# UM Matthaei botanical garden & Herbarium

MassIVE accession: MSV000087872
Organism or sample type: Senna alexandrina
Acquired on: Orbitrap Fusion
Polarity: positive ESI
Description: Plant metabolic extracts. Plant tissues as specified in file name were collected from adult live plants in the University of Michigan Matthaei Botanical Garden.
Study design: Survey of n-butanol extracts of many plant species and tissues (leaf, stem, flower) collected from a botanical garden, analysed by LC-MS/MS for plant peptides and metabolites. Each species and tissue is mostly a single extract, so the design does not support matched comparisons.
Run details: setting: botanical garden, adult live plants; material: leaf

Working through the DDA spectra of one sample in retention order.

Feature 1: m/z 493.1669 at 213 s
50.0270	1
57.0827	1
72.8901	1
205.0468	20	C9H10NaO4+
266.0756	11	C11H15NaO6+•
267.0818	2
296.7477	2
335.1981	4
335.2375	3
401.0628	2
426.9946	2
445.1467	2	C21H26NaO9+ (CH4O2 lost)
479.3710	2
493.1670	100	C22H30NaO11+ precursor
Identity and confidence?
Likely formula C22H30O11 ([M+Na]+, ion C22H30NaO11+).
Structure candidates for C22H30O11 [M+Na]+, most likely first: COc1cc(C(O)C(CO)Oc2c(OC)cc(C(O)C(O)CO)cc2OC)cc(OC)c1O (in silico), p=14% | COc1cc(C(O)C(CO)Oc2c(OC)cc(CC(O)CO)c(O)c2OC)cc(OC)c1O (in silico), p=3% | not listed, p=83%

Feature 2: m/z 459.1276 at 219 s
207.0285	12	C10H7O5+
219.0284	41	C11H7O5+
261.0388	100	C13H9O6+
273.0388	16	C14H9O6+
285.0390	13	C15H9O6+
291.0493	13	C14H11O7+
303.0492	43	C15H11O7+
321.0599	27	C15H13O8+
325.0700	7	C18H13O6+
327.0854	24	C18H15O6+
339.0772	35
381.0953	20	C21H17O7+ (C2H6O3 lost)
393.0955	17	C22H17O7+ (CH6O3 lost)
423.1053	8
What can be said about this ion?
Composition C23H23O10+; not identified further.

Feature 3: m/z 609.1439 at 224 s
269.0444	18	C15H9O5+
297.0384	34	C16H9O6+
299.0545	84	C16H11O6+
323.0537	34	C18H11O6+
327.0493	100	C17H11O7+
351.0493	42	C19H11O7+
363.0489	9
365.0645	29	C20H13O7+
381.0595	36	C20H13O8+
383.0742	12
393.0609	24
411.0699	21	C21H15O9+
429.0785	29
447.0905	28	C21H19O11+
Best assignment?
Composition C27H29O16+; not identified further.

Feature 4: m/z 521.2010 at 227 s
103.0544	5	C8H7+
131.0490	100	C9H7O+
161.0594	15	C10H9O2+
163.0750	47	C10H11O2+
Best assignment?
Composition C26H33O11+; not identified further.

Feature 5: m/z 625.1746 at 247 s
301.0700	8	C16H13O6+
313.0699	87
325.0694	5	C18H13O6+
343.0804	100	C18H15O7+
353.1015	6	C20H17O6+
367.0804	83	C20H15O7+
379.0803	10
381.0962	6	C21H17O7+
391.0802	12
397.0910	60	C21H17O8+
409.0909	47
427.1015	60	C22H19O9+
445.1119	56	C22H21O10+
463.1228	16	C22H23O11+
Annotation?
Composition C28H33O16+; not identified further. Class: Flavonoids.
